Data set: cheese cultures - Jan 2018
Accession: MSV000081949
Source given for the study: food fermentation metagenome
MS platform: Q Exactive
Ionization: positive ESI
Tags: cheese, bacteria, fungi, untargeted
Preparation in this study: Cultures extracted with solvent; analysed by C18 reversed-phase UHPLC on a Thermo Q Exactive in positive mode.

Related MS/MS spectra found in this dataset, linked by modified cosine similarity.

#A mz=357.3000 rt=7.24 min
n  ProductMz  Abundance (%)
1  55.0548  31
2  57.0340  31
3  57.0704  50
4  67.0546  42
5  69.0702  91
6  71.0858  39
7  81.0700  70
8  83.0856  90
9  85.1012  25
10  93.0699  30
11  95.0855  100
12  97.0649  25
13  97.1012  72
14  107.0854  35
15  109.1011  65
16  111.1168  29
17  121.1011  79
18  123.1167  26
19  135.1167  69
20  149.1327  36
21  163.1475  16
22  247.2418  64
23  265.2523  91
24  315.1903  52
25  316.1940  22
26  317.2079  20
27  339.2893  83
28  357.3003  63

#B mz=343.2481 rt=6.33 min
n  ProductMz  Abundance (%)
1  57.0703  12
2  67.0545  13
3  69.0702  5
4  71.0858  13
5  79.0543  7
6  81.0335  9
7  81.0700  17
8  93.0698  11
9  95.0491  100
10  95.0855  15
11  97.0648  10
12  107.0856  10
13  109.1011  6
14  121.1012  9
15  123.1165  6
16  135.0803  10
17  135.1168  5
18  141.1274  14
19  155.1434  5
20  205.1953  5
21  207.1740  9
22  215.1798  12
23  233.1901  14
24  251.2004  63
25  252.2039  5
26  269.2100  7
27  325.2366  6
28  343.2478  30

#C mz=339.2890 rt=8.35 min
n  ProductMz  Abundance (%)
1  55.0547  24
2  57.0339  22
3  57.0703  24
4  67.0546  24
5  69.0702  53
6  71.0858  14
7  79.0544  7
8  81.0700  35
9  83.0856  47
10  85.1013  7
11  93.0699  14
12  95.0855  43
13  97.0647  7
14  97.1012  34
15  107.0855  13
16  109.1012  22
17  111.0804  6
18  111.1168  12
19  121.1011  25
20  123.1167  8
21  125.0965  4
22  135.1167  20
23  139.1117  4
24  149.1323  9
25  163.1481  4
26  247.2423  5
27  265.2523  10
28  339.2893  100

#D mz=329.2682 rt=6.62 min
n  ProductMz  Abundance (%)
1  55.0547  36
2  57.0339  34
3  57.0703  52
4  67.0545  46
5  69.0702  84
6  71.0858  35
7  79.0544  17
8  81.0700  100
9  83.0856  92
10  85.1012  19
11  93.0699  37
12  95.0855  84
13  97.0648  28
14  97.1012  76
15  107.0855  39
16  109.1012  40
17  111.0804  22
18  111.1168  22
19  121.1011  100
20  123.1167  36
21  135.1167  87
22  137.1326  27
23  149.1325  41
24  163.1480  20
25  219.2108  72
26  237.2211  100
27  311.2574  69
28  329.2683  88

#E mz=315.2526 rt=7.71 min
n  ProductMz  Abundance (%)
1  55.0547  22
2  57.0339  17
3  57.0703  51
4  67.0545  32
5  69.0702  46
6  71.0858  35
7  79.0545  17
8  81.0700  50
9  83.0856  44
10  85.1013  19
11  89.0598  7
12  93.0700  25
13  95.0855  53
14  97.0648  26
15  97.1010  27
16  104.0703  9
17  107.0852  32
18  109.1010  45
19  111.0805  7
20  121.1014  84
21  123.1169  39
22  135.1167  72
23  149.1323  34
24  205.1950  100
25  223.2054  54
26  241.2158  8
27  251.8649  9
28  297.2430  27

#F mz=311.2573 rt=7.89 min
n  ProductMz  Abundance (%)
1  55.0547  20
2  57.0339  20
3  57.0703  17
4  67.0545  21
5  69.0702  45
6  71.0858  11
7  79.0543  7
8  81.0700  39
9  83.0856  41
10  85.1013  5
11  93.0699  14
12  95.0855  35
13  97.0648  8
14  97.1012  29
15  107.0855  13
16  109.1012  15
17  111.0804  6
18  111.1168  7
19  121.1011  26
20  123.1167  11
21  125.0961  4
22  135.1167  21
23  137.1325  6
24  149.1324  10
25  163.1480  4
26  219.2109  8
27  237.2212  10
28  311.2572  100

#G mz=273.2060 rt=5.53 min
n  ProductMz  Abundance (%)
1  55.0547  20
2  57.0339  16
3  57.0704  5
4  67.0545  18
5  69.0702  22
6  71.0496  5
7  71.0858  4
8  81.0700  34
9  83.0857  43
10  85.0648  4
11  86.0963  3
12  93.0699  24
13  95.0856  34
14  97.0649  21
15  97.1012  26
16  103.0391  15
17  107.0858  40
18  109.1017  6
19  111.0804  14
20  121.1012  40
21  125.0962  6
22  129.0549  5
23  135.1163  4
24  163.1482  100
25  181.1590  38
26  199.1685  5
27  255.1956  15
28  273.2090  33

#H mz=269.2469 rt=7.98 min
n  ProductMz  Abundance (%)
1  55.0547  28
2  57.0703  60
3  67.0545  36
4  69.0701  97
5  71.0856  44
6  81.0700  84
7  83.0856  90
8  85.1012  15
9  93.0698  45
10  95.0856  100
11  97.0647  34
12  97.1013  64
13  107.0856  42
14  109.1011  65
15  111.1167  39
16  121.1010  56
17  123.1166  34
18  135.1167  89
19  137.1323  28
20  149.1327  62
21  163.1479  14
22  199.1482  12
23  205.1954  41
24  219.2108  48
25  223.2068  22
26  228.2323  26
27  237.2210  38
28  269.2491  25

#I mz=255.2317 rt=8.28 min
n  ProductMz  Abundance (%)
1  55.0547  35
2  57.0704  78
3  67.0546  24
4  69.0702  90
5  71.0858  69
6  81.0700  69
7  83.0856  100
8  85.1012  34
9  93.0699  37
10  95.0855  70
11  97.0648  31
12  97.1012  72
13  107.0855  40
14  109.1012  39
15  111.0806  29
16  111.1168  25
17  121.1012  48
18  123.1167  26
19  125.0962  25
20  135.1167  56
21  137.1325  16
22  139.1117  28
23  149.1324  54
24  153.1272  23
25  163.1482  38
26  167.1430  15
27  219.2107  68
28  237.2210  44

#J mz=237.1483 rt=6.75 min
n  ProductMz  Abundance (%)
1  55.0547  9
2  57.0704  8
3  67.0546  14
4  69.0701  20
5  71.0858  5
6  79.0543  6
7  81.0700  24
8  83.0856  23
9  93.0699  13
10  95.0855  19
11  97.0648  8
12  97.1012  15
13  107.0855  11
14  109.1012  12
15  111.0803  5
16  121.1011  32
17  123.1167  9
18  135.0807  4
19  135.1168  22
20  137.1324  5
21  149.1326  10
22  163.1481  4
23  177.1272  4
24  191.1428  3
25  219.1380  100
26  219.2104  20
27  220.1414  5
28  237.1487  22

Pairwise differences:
D = F +H2O (18.0110)
D = I +C3H6O2 (74.0366)
A = D +C2H4 (28.0317)
D = E +CH2 (14.0157)
D = J +C5H16O (92.1199)
D = H +C2H4O2 (60.0213)
D = G +C4H8 (56.0622)
B = D +O -H2 (13.9798)
C = F +C2H4 (28.0317)

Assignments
D: Lipid MG 16:1 (C19H36O4, [M+H]+); chains and positions are not fixed.
F: The ion is C19H35O3+. Likely class: Glycerolipids.
I: The ion is C16H31O2+. Likely class: Fatty Acyls.
A: Peaks explained: 265.2523 C18H33O+, 95.0855 C7H11+, 69.0702 C5H9+. Lipid MG 18:1 (C21H40O4, [M+H]+); chains and positions are not fixed.
E: Likely formula C18H34O4 ([M+H]+, ion C18H35O4+). Likely class: Glycerolipids.
J: Main product ions: 219.1380 C14H19O2+, 121.1011 C9H13+, 81.0700 C6H9+. Likely formula C14H20O3 ([M+H]+, ion C14H21O3+).
H: The ion is C17H33O2+. Likely class: Fatty Acyls.
G: The ion is C15H29O4+.
B: The ion is C19H35O5+.
C: The ion is C21H39O3+. Likely class: Glycerolipids.
